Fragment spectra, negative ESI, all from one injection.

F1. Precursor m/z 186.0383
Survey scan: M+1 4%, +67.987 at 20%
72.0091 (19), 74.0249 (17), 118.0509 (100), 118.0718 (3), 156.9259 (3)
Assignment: C5H9NNaO5-; most likely C4H9NO3 as [M-H+HCOONa]-. No structure assigned. Class: Carboxylic acids and derivatives. This ion alone may not settle the call. (p = 0.90). Observed at 8.3 min. Energy setting: 57.
Assigned peaks: 118.0509 C4H8NO3- | 74.0249 C2H4NO2- | 72.0091 C2H2NO2-

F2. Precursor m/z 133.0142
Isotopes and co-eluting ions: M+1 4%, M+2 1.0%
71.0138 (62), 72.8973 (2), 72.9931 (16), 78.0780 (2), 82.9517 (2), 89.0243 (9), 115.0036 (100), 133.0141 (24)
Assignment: Composition C4H5O5-; not identified further. Class: Hydroxy acids and derivatives. (p = 1.00). Observed at 8.1 min. Energy setting: 57.
Assigned peaks: 133.0141 precursor | 115.0036 C4H3O4- | 89.0243 C3H5O3- | 72.9931 C2HO3- | 71.0138 C3H3O2-

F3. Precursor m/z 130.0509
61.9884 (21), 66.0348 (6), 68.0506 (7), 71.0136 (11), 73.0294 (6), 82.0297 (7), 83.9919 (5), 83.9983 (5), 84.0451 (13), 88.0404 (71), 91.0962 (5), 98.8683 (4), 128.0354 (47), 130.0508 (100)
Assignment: Composition C5H8NO3-; not identified further. Class: Carboxylic acids and derivatives. (p = 1.00). Observed at 8.1 min. Energy setting: 57.
Assigned peaks: 130.0508 precursor | 88.0404 C3H6NO2- | 84.0451 C4H6NO- | 82.0297 C4H4NO- | 73.0294 C3H5O2- | 71.0136 C3H3O2- | 68.0506 C4H6N- | 66.0348 C4H4N-

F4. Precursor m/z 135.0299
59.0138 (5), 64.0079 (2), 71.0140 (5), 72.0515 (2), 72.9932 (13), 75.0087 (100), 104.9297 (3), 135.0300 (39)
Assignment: Composition C4H7O5-; not identified further. Class: Organooxygen compounds. (p = 0.99). Observed at 8.2 min. Energy setting: 57.
Assigned peaks: 135.0300 precursor | 75.0087 C2H3O3- | 72.9932 C2HO3- | 71.0140 C3H3O2- | 59.0138 C2H3O2-

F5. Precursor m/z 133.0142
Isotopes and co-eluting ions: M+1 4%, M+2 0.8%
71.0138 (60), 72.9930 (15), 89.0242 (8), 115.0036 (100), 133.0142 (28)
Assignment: Composition C4H5O5-; not identified further. Class: Hydroxy acids and derivatives. (p = 1.00). Observed at 8.4 min. Energy setting: 57.
Assigned peaks: 133.0142 precursor | 115.0036 C4H3O4- | 89.0242 C3H5O3- | 72.9930 C2HO3- | 71.0138 C3H3O2-

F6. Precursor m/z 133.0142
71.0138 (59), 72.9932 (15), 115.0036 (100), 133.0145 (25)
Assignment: Composition C4H5O5-; not identified further. Class: Hydroxy acids and derivatives. (p = 1.00). Observed at 8.2 min. Energy setting: 57.
Assigned peaks: 133.0145 precursor | 115.0036 C4H3O4- | 72.9932 C2HO3- | 71.0138 C3H3O2-

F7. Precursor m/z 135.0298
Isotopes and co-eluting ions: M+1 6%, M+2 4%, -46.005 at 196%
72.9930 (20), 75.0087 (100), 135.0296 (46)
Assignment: Composition C4H7O5-; not identified further. (p = 1.00). Observed at 8.3 min. Energy setting: 57.
Assigned peaks: 135.0296 precursor | 75.0087 C2H3O3- | 72.9930 C2HO3-

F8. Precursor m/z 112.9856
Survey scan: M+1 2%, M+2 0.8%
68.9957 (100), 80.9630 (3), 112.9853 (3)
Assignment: C2F3O2-; most likely C2HF3O2 as [M-H]-. No structure assigned. (p = 0.98). Observed at 8.3 min. Energy setting: 57.
Possible structures for C2HF3O2 [M-H]- (probability): Trifluoroacetic acid, O=C(O)C(F)(F)F, p=47% | 2,2-difluoro-2-hydroxyacetyl fluoride, O=C(F)C(O)(F)F, p=14% | fluoro 2,2-difluoroacetate, O=C(OF)C(F)F, p=3% | something else, p=36%
Assigned peaks: 112.9853 precursor | 68.9957 CF3-

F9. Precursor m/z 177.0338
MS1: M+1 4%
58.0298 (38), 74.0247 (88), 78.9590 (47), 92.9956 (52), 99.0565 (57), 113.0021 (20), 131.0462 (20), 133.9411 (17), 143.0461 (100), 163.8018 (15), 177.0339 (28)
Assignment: Composition C5H9N2O3S-; not identified further. Class: Carboxylic acids and derivatives. (p = 1.00). Observed at 8.3 min. Energy setting: 57.
Assigned peaks: 177.0339 precursor | 143.0461 C5H7N2O3- | 131.0462 C4H7N2O3- | 99.0565 C4H7N2O- | 74.0247 C2H4NO2- | 58.0298 C2H4NO-

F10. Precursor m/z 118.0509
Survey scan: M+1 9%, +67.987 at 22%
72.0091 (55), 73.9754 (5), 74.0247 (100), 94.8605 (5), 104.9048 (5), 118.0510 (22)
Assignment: C4H8NO3-; most likely C4H9NO3 as [M-H]-. No structure assigned. (p = 0.97). Observed at 8.2 min. Energy setting: 57.
Possible structures for C4H9NO3 [M-H]- (probability): threonine, CC(O)C(N)C(=O)O, p=38% | 2,3-dihydroxybutanamide, CC(O)C(O)C(N)=O, p=27% | O-methylserine, COCC(N)C(=O)O, p=16% | something else, p=19%
Assigned peaks: 118.0510 precursor | 74.0247 C2H4NO2- | 72.0091 C2H2NO2-

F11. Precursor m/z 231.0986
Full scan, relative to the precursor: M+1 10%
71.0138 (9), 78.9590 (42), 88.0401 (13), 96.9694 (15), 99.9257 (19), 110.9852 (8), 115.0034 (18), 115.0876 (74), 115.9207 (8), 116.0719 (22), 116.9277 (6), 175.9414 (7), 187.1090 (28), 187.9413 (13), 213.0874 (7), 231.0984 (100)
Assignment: Composition C9H15N2O5-; not identified further. Class: Carboxylic acids and derivatives. (p = 1.00). Observed at 8.3 min. Energy setting: 57.
Assigned peaks: 231.0984 precursor | 213.0874 C9H13N2O4- | 187.1090 C8H15N2O3- | 116.0719 C5H10NO2- | 115.0876 C5H11N2O- | 115.0034 C4H3O4- | 88.0401 C3H6NO2- | 71.0138 C3H3O2-

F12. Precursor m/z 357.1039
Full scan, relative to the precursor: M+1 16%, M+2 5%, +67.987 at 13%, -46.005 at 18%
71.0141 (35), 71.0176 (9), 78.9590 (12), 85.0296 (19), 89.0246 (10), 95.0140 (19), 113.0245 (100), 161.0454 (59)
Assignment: Composition C12H21O12-; not identified further. (p = 0.99). Observed at 8.3 min. Energy setting: 57.
Assigned peaks: 161.0454 C6H9O5- | 113.0245 C5H5O3- | 95.0140 C5H3O2- | 89.0246 C3H5O3- | 85.0296 C4H5O2- | 71.0141 C3H3O2-

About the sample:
Sample origin: Homo sapiens; Rickettsia parkeri
Instrument: Thermo Q Exactive HF hybrid Orbitrap
Study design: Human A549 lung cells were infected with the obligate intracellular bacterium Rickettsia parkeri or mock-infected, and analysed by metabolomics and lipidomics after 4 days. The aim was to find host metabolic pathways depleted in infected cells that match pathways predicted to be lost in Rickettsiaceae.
Treatment: Rickettsia parkeri infection
Time: 4 days
Material: A549 cells
Strain: A549
Run details: genotype: Rickettsia parkeri & human
Dataset: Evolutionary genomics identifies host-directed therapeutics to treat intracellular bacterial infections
